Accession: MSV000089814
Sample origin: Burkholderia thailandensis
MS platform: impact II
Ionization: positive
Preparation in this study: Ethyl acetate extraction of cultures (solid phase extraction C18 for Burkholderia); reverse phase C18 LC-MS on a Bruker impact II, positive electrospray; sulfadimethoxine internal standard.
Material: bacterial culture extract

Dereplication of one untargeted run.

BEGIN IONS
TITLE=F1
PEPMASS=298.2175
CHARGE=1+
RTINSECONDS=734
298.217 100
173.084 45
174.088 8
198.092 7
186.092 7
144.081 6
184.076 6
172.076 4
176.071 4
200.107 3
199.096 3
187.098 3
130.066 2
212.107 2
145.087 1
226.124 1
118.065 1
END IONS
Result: Fragments: 198.092 C13H12NO+, 186.092 C12H12NO+. Ion C20H28NO+, likely [M+H]+ of C20H27NO; structure open. Likely class: Quinolines and derivatives. Estimated probability 0.97.
Ranked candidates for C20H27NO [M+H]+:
- 2-dec-2-enyl-3-methyl-1H-quinolin-4-one, CCCCCCCC=CCc1[nH]c2ccccc2c(=O)c1C (in silico): 8%
- 3-ethyl-2-non-2-enyl-1H-quinolin-4-one, CCCCCCC=CCc1[nH]c2ccccc2c(=O)c1CC: 7%
- 1,3-dimethyl-2-[(E)-non-2-enyl]quinolin-4-one, CCCCCCC=CCc1c(C)c(=O)c2ccccc2n1C: 4%
- something else: 81%

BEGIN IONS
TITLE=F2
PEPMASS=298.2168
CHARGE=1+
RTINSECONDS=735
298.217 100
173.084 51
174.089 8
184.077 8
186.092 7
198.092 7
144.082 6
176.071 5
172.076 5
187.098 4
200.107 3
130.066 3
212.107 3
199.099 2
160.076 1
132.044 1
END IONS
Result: Ion C20H28NO+, likely [M+H]+ of C20H27NO; structure open. Likely class: Quinolines and derivatives. Estimated probability 0.97.
Ranked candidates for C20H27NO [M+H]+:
- 2-dec-2-enyl-3-methyl-1H-quinolin-4-one, CCCCCCCC=CCc1[nH]c2ccccc2c(=O)c1C (in silico): 8%
- 3-ethyl-2-non-2-enyl-1H-quinolin-4-one, CCCCCCC=CCc1[nH]c2ccccc2c(=O)c1CC: 7%
- 1,3-dimethyl-2-[(E)-non-2-enyl]quinolin-4-one, CCCCCCC=CCc1c(C)c(=O)c2ccccc2n1C: 4%
- something else: 81%

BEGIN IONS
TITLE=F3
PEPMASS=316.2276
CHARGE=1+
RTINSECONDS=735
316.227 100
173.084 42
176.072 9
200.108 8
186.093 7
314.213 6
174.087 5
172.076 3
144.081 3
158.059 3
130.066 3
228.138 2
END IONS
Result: Main product ions: 200.108 C13H14NO+, 186.093 C12H12NO+, 172.076 C11H10NO+, 144.081 C10H10N+. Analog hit: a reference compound | CCCCCCCCCc1c(C)c(O)c2ccccc2[n+]1[O-] | [M+H]+ | delta +14.0157 | +CH2. 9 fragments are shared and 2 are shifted. Ion C20H30NO2+, neutral C20H29NO2. Reads as one more CH2 (methylated form or homolog). The scaffold is a hypothesis.

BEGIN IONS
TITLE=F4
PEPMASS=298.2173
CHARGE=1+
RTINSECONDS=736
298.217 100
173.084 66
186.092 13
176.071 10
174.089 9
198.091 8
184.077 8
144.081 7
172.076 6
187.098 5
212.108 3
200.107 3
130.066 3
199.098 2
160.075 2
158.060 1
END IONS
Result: Peaks explained: 212.108 C14H14NO+, 198.091 C13H12NO+, 186.092 C12H12NO+, 184.077 C12H10NO+, 172.076 C11H10NO+, 144.081 C10H10N+. Ion C20H28NO+, likely [M+H]+ of C20H27NO; structure open. Likely class: Quinolines and derivatives. Estimated probability 0.97.
Ranked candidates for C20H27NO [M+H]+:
- 2-dec-2-enyl-3-methyl-1H-quinolin-4-one, CCCCCCCC=CCc1[nH]c2ccccc2c(=O)c1C (in silico): 8%
- 3-ethyl-2-non-2-enyl-1H-quinolin-4-one, CCCCCCC=CCc1[nH]c2ccccc2c(=O)c1CC: 7%
- 1,3-dimethyl-2-[(E)-non-2-enyl]quinolin-4-one, CCCCCCC=CCc1c(C)c(=O)c2ccccc2n1C: 4%
- something else: 81%

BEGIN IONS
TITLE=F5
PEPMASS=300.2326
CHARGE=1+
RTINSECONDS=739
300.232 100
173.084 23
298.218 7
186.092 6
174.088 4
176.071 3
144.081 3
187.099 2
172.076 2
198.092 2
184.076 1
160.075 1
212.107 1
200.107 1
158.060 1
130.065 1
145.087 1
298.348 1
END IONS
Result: Fragments: 186.092 C12H12NO+, 172.076 C11H10NO+, 160.075 C10H10NO+, 144.081 C10H10N+. Ion C20H30NO+, likely [M+H]+ of C20H29NO; structure open. Likely class: Quinolines and derivatives. Estimated probability 0.99.
Ranked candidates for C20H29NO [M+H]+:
- 2-decyl-3-methyl-1H-quinolin-4-one, CCCCCCCCCCc1[nH]c2ccccc2c(=O)c1C (in silico): 19%
- 2-Undecyl-4(1H)-quinolinone, CCCCCCCCCCCc1cc(=O)c2ccccc2[nH]1: 4%
- CCCCCCCCCCc1cc(OC)c2ccccc2n1: 4%
- 2-(6,7-dimethyloctyl)-3-methyl-1H-quinolin-4-one, Cc1c(CCCCCC(C)C(C)C)[nH]c2ccccc2c1=O: 4%
- 1-methyl-2-n-decylquinolin-4(1h)-one, CCCCCCCCCCc1cc(=O)c2ccccc2n1C: 3%
- something else: 66%

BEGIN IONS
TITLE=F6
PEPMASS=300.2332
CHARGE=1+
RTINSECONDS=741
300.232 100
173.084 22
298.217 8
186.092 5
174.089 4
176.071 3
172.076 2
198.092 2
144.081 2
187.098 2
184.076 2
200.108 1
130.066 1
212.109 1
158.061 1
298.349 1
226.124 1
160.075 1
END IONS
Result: Main product ions: 186.092 C12H12NO+, 172.076 C11H10NO+. Ion C20H30NO+, likely [M+H]+ of C20H29NO; structure open. Likely class: Quinolines and derivatives. Estimated probability 0.99.
Ranked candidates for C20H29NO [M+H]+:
- 2-decyl-3-methyl-1H-quinolin-4-one, CCCCCCCCCCc1[nH]c2ccccc2c(=O)c1C (in silico): 19%
- 2-Undecyl-4(1H)-quinolinone, CCCCCCCCCCCc1cc(=O)c2ccccc2[nH]1: 4%
- CCCCCCCCCCc1cc(OC)c2ccccc2n1: 4%
- 2-(6,7-dimethyloctyl)-3-methyl-1H-quinolin-4-one, Cc1c(CCCCCC(C)C(C)C)[nH]c2ccccc2c1=O: 4%
- 1-methyl-2-n-decylquinolin-4(1h)-one, CCCCCCCCCCc1cc(=O)c2ccccc2n1C: 3%
- something else: 66%

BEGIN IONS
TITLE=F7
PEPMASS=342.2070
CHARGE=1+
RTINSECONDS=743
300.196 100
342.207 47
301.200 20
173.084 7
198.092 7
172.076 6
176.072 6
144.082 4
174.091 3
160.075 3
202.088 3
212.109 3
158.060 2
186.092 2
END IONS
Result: The ion is C21H28NO3+. Likely class: Quinolines and derivatives. Estimated probability 0.94.

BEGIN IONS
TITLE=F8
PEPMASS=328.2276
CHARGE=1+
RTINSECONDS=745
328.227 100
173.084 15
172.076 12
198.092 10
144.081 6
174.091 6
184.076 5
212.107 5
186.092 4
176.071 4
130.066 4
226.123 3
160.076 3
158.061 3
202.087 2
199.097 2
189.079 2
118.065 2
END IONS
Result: Peaks explained: 212.107 C14H14NO+, 198.092 C13H12NO+, 184.076 C12H10NO+, 174.091 C11H12NO+, 172.076 C11H10NO+, 144.081 C10H10N+. C21H30NO2+ fits the precursor and fragments; [M+H]+ of C21H29NO2. Structure not assigned.

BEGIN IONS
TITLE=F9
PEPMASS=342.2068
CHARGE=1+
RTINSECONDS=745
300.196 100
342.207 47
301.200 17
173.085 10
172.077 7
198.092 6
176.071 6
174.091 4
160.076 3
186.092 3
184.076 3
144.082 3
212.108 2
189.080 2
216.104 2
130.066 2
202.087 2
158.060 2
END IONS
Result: Main product ions: 300.196 C19H26NO2+, 172.077 C11H10NO+. The ion is C21H28NO3+. Likely class: Quinolines and derivatives. Estimated probability 0.94.

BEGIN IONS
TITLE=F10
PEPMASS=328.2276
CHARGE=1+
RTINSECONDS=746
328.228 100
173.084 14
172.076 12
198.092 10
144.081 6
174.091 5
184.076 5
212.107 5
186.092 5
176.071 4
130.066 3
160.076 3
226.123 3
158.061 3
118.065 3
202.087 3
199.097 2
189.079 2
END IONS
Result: Fragments: 198.092 C13H12NO+, 174.091 C11H12NO+, 172.076 C11H10NO+, 144.081 C10H10N+. Formula C21H29NO2 ([M+H]+), rings plus double bonds: 8. No structure assigned.

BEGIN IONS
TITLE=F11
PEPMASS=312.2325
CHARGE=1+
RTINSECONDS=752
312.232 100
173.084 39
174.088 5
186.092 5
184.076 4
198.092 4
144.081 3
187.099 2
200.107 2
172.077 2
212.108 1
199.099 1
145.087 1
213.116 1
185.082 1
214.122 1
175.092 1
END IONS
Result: C21H29NO, [M+H]+, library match (level 2). SMILES CCCCCCCCC=CCc1[nH]c2ccccc2c(=O)c1C Chain isomers are possible.

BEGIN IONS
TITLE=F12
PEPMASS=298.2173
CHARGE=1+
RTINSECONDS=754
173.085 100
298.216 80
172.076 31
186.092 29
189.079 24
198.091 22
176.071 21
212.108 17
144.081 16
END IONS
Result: Peaks explained: 212.108 C14H14NO+, 198.091 C13H12NO+, 186.092 C12H12NO+, 172.076 C11H10NO+. Ion C20H28NO+, likely [M+H]+ of C20H27NO; structure open. Likely class: Quinolines and derivatives. Estimated probability 0.97.
Ranked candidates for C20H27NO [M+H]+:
- 3-ethyl-2-non-1-enyl-1H-quinolin-4-one, CCCCCCCC=Cc1[nH]c2ccccc2c(=O)c1CC: 11%
- 1,3-dimethyl-2-[(E)-non-2-enyl]quinolin-4-one, CCCCCCC=CCc1c(C)c(=O)c2ccccc2n1C: 7%
- 2-dec-2-enyl-3-methyl-1H-quinolin-4-one, CCCCCCCC=CCc1[nH]c2ccccc2c(=O)c1C (in silico): 6%
- 2-[(E)-dec-1-enyl]-1-methylquinolin-4-one, CCCCCCCCC=Cc1cc(=O)c2ccccc2n1C: 4%
- something else: 72%

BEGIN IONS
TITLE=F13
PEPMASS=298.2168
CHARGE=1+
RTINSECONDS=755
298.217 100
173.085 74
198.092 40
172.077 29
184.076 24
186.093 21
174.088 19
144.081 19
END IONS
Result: Peaks explained: 198.092 C13H12NO+, 184.076 C12H10NO+, 172.077 C11H10NO+, 144.081 C10H10N+. Formula only (level 4): C20H27NO, [M+H]+.

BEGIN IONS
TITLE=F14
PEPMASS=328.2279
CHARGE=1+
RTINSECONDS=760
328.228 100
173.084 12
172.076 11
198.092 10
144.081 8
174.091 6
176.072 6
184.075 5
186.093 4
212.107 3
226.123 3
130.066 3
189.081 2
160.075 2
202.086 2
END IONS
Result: Fragments: 198.092 C13H12NO+, 184.075 C12H10NO+, 176.072 C10H10NO2+, 174.091 C11H12NO+, 172.076 C11H10NO+, 144.081 C10H10N+. Formula C21H29NO2 ([M+H]+), rings plus double bonds: 8. No structure assigned.

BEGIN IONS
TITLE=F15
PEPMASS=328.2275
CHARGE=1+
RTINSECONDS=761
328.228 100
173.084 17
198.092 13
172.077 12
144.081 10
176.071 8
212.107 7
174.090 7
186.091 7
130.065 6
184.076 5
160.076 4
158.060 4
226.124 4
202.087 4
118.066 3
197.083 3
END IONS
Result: Peaks explained: 198.092 C13H12NO+, 176.071 C10H10NO2+, 144.081 C10H10N+. Ion C21H30NO2+, likely [M+H]+ of C21H29NO2; structure open. Likely class: Quinolines and derivatives. Estimated probability 0.94.
Ranked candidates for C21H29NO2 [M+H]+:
- CCCCCCCCC=CCc1c(C)c(O)c2ccccc2[n+]1[O-] (in silico): 13%
- something else: 87%

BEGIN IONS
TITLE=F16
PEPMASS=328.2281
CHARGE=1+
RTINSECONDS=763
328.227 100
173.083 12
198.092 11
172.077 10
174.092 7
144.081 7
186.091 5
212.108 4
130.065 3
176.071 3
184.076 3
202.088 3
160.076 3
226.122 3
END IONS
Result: Fragments: 212.108 C14H14NO+, 198.092 C13H12NO+, 186.091 C12H12NO+, 174.092 C11H12NO+, 172.077 C11H10NO+, 144.081 C10H10N+. Ion C21H30NO2+, likely [M+H]+ of C21H29NO2; structure open. Likely class: Quinolines and derivatives. Estimated probability 0.87.
Ranked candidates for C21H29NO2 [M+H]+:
- 1-hydroxy-3-methyl-2-[(E)-undec-2-enyl]quinolin-4-one, CCCCCCCCC=CCc1c(C)c(=O)c2ccccc2n1O: 45%
- something else: 55%

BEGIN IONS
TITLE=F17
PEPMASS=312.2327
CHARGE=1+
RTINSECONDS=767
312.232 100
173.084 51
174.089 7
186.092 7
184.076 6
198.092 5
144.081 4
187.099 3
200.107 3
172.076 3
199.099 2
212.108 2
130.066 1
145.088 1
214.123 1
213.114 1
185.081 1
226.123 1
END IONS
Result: Fragment formulas: 198.092 C13H12NO+, 186.092 C12H12NO+, 184.076 C12H10NO+. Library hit: CCCCCCCCC=CCc1[nH]c2ccccc2c(=O)c1C; C21H29NO; [M+H]+. Branching and double-bond position are not determined by this spectrum.

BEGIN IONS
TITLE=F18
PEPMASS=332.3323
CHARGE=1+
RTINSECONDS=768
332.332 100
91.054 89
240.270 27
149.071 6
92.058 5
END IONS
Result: Assigned ions: 240.270 C16H34N+, 91.054 C7H7+. [M]+ of C23H42N: Benzyl-dimethyl-tetradecylammonium, CCCCCCCCCCCCCC[N+](C)(C)Cc1ccccc1, or an isomer much like it. Likely class: Benzene and substituted derivatives. Estimated probability 0.97.
Ranked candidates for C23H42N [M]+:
- Benzyl-dimethyl-tetradecylammonium, CCCCCCCCCCCCCC[N+](C)(C)Cc1ccccc1: 97%
- something else: 3%

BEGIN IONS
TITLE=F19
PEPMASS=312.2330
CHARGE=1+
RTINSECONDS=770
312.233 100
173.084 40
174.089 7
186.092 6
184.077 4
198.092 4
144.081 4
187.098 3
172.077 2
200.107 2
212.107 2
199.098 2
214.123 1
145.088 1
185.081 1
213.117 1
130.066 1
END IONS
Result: Main product ions: 200.107 C13H14NO+, 198.092 C13H12NO+, 186.092 C12H12NO+, 184.077 C12H10NO+, 172.077 C11H10NO+, 144.081 C10H10N+. Level 2: C21H29NO | [M+H]+ | CCCCCCCCC=CCc1[nH]c2ccccc2c(=O)c1C The spectrum does not place double bonds or branches.

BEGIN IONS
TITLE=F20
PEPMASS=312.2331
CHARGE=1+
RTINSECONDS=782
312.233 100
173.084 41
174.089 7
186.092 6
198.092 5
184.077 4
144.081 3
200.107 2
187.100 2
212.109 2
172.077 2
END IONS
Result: Fragments: 198.092 C13H12NO+, 186.092 C12H12NO+. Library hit: CCCCCCCCC=CCc1[nH]c2ccccc2c(=O)c1C; C21H29NO; [M+H]+. Chain, branch and double-bond positions are not determined.
